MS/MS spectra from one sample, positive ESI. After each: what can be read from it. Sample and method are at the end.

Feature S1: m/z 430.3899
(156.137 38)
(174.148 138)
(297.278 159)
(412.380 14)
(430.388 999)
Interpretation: Likely formula C25H51NO4 ([M+H]+, ion C25H52NO4+). Likely class: Fatty Acyls. Retention time: 4.3 min.
Possible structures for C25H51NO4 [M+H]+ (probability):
- CCCCCCCCCCCCCCCC(=O)OC(C)CN(CC(C)O)CC(C)O (in silico) (0.17)
- something else (0.83)
Annotated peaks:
- m/z 430.388 C25H52NO4+ precursor
- m/z 412.380 C25H50NO3+ (loss of H2O)
- m/z 297.278 C19H37O2+
- m/z 174.148 C9H20NO2+
- m/z 156.137 C9H18NO+

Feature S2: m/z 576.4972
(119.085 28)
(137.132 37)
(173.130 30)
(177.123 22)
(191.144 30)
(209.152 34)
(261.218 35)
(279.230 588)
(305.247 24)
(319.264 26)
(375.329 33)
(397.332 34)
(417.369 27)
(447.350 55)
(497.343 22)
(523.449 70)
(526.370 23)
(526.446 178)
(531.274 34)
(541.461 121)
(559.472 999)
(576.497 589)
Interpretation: Likely formula C36H62O4 ([M+NH4]+, ion C36H66NO4+). Retention time: 4.1 min.
Annotated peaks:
- m/z 576.497 C36H66NO4+ precursor
- m/z 559.472 C36H63O4+ (loss of NH3)
- m/z 541.461 C36H61O3+ (loss of H2O + NH3)
- m/z 523.449 C36H59O2+ (loss of 2 H2O + NH3)
- m/z 447.350 C28H47O4+
- m/z 279.230 C18H31O2+

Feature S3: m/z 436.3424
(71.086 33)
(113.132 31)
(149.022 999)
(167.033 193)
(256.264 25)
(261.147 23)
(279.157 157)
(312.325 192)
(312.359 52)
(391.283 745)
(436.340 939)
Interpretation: Likely formula C26H42O4 ([M+NH4]+, ion C26H46NO4+). Likely class: Benzene and substituted derivatives. Retention time: 3.8 min.
Annotated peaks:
- m/z 436.340 C26H46NO4+ precursor
- m/z 391.283 C24H39O4+ (loss of C2H7N)
- m/z 312.325 C20H42NO+
- m/z 279.157 C16H23O4+
- m/z 167.033 C8H7O4+
- m/z 149.022 C8H5O3+

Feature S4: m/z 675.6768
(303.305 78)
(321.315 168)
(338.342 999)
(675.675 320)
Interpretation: Ion formula C44H87N2O2+; adduct and structure open. Likely class: Fatty Acyls. Retention time: 4.5 min.
Annotated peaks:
- m/z 675.675 C44H87N2O2+ precursor
- m/z 338.342 C22H44NO+
- m/z 321.315 C22H41O+
- m/z 303.305 C22H39+

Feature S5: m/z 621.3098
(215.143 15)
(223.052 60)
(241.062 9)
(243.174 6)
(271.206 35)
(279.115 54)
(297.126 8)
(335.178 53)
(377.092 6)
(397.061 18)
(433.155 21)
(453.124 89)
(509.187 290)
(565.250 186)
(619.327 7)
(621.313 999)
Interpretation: Likely formula C33H50O7P2 ([M+H]+, ion C33H51O7P2+). Likely class: Benzene and substituted derivatives. Retention time: 4.9 min.
Possible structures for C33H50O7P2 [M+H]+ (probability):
- CC(C)(C)c1ccc(OP2OCC3(CO2)COP(=O)(Oc2ccc(C(C)(C)C)cc2C(C)(C)C)OC3)c(C(C)(C)C)c1 (0.30)
- CC(C)(C)c1ccc(OP2(=O)OCC3(CO2)COP(=O)(c2ccc(C(C)(C)C)cc2C(C)(C)C)OC3)c(C(C)(C)C)c1 (in silico) (0.04)
- something else (0.66)
Annotated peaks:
- m/z 621.313 C33H51O7P2+ precursor
- m/z 565.250 C29H43O7P2+ (loss of C4H8)
- m/z 509.187 C25H35O7P2+
- m/z 453.124 C21H27O7P2+
- m/z 433.155 C19H31O7P2+
- m/z 397.061 C17H19O7P2+
- m/z 271.206 C19H27O+
- m/z 223.052 C11H12O3P+
- m/z 215.143 C15H19O+

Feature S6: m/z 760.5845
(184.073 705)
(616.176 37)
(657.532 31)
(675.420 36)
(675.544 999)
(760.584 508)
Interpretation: [M+H]+ of PC 34:1, C42H82NO8P (rule-based lipid annotation). Sum composition; the individual chains are not resolved. Retention time: 5.1 min.
Annotated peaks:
- m/z 760.584 C42H83NO8P+ precursor
- m/z 184.073 C5H15NO4P+

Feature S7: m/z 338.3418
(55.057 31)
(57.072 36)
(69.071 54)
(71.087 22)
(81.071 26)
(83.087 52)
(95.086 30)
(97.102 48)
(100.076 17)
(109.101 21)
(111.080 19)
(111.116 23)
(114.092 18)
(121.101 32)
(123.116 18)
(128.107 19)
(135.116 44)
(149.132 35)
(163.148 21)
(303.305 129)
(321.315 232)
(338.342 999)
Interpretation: FA 22:1 amide, C22H43NO, [M+H]+ (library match). Double-bond position and branching are not determined. Class: fatty acid amide. Retention time: 4.5 min.
Annotated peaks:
- m/z 338.342 C22H44NO+ precursor
- m/z 321.315 C22H41O+ (loss of NH3)
- m/z 303.305 C22H39+ (loss of H2O + NH3)
- m/z 163.148 C12H19+
- m/z 149.132 C11H17+
- m/z 135.116 C10H15+
- m/z 128.107 C7H14NO+
- m/z 123.116 C9H15+
- m/z 121.101 C9H13+
- m/z 114.092 C6H12NO+
- m/z 111.116 C8H15+
- m/z 111.080 C7H11O+
- m/z 109.101 C8H13+
- m/z 100.076 C5H10NO+
- m/z 97.102 C7H13+
- m/z 95.086 C7H11+
- m/z 83.087 C6H11+
- m/z 81.071 C6H9+
- m/z 71.087 C5H11+

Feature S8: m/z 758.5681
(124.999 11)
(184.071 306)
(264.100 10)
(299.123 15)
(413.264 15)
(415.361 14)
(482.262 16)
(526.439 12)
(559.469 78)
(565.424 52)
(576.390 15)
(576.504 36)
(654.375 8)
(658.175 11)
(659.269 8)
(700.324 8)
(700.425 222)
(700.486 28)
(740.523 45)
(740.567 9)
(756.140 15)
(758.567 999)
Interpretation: PC 34:2, C42H80NO8P, [M+H]+; phosphatidylcholine by its class-specific fragments. Retention time: 4.1 min.
Annotated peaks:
- m/z 758.567 C42H81NO8P+ precursor
- m/z 700.486 C38H71NO8P+ (loss of C4H10)
- m/z 565.424 C30H62O7P+
- m/z 559.469 C36H63O4+
- m/z 415.361 C28H47O2+
- m/z 299.123 C11H24O7P+

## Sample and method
Source: Mus musculus
Preparation in this study: Plasma from 10-month-old offspring analysed by untargeted QTOF LC-MS; pooled plasma, experiment pool and lipid standard runs included.
Sample: time: 10 months; material: plasma; treatment: maternal Western diet plus BPA
Dataset: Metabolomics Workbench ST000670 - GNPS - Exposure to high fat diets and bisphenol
